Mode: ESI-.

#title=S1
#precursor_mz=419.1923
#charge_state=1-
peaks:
57.0343   0.05 (C3H5O-)
59.0138   0.90 (C2H3O2-)
61.9880   0.04
71.0138   0.43 (C3H3O2-)
72.9930   0.05 (C2HO3-)
73.0295   0.12 (C3H5O2-)
75.0086   0.04
83.0139   0.05 (C4H3O2-)
85.0295   0.12 (C4H5O2-)
87.0087   0.05 (C3H3O3-)
87.0449   0.05
89.0245   0.35 (C3H5O3-)
97.0657   0.04
99.0451   0.07
101.0246   0.26 (C4H5O3-)
113.0245   0.14 (C5H5O3-)
113.0611   0.07
119.0351   0.14 (C4H7O4-)
135.0301   0.10
141.0921   0.03 (C8H13O2-)
161.0453   0.04
195.1388   0.14 (C12H19O2-)
213.1493   0.05 (C12H21O3-)
239.1288   0.17 (C13H19O4-)
301.1649   0.10
375.2024   0.33
376.2046   0.05
419.1907   1.00 (C19H31O10- precursor)
Result: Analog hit: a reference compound | CC(CCC1C(C(=O)O)=CC(=O)CC1(C)C)OC1OC(CO)C(O)C(O)C1O | [M-H]- | delta +18.0106 | +H2O. That gives C19H31O10-. Suggests water added: a hydrated form, or a less dehydrated ion of the same compound. Treat the relationship as a lead only. Energy setting: 27.5.

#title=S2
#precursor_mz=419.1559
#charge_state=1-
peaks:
59.0138   0.92 (C2H3O2-)
61.9882   0.05
71.0138   0.42 (C3H3O2-)
72.9932   0.04 (C2HO3-)
73.0294   0.08 (C3H5O2-)
83.0503   0.05 (C5H7O-)
85.0294   0.11 (C4H5O2-)
87.0086   0.05 (C3H3O3-)
89.0244   0.46 (C3H5O3-)
99.0453   0.07 (C5H7O2-)
101.0243   0.19 (C4H5O3-)
107.0866   0.07 (C8H11-)
113.0244   0.13 (C5H5O3-)
119.0350   0.16 (C4H7O4-)
133.1025   0.48 (C10H13-)
135.0297   0.07 (C4H7O5-)
151.1126   0.09 (C10H15O-)
161.0457   0.05 (C6H9O5-)
177.0921   1.00 (C11H13O2-)
178.0954   0.08
179.0563   0.06 (C6H11O6-)
195.1028   0.24 (C11H15O3-)
221.0818   0.30 (C12H13O4-)
222.0844   0.04
239.0922   0.31
301.1650   0.05
317.1601   0.20
401.1440   0.29
Result: C18H27O11-; most likely C18H28O11 as [M-H]-. No structure assigned. (p = 0.97). Energy setting: 27.5.

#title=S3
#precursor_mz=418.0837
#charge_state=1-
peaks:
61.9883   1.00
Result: Level 4: C12H20NO15-. Energy setting: 27.5.

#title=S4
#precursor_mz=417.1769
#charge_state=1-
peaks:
59.0138   1.00 (C2H3O2-)
71.0138   0.24 (C3H3O2-)
73.0294   0.04 (C3H5O2-)
85.0295   0.06 (C4H5O2-)
89.0245   0.23 (C3H5O3-)
101.0244   0.16 (C4H5O3-)
113.0245   0.11 (C5H5O3-)
119.0349   0.09 (C4H7O4-)
161.0457   0.16 (C6H9O5-)
177.0922   0.05 (C11H13O2-)
179.0562   0.05 (C6H11O6-)
357.1555   0.19 (C17H25O8-)
417.1745   0.05 (C19H29O10- precursor)
Result: Ion formula C19H29O10-; adduct and structure open. (p = 1.00). Energy setting: 27.5.

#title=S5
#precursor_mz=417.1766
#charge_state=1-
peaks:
59.0138   1.00 (C2H3O2-)
61.9883   0.10
71.0138   0.54 (C3H3O2-)
72.9931   0.04
73.0295   0.17 (C3H5O2-)
83.0139   0.06 (C4H3O2-)
85.0294   0.24 (C4H5O2-)
89.0245   0.18 (C3H5O3-)
95.0139   0.03
99.0088   0.08 (C4H3O3-)
101.0244   0.37 (C4H5O3-)
111.0818   0.05 (C7H11O-)
113.0245   0.26 (C5H5O3-)
119.0351   0.04
139.0765   0.28 (C8H11O2-)
159.0296   0.05 (C6H7O5-)
161.0456   0.51 (C6H9O5-)
193.1233   0.06 (C12H17O2-)
195.1025   0.04 (C11H15O3-)
237.1140   0.09 (C13H17O4-)
357.1552   0.15 (C17H25O8-)
373.1857   0.03
417.1780   0.32 (C19H29O10- precursor)
Result: Ion formula C19H29O10-; adduct and structure open. (p = 1.00). Energy setting: 27.5.

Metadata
Source given for the study: Euonymus alatus
Instrument: Q Exactive
Dataset: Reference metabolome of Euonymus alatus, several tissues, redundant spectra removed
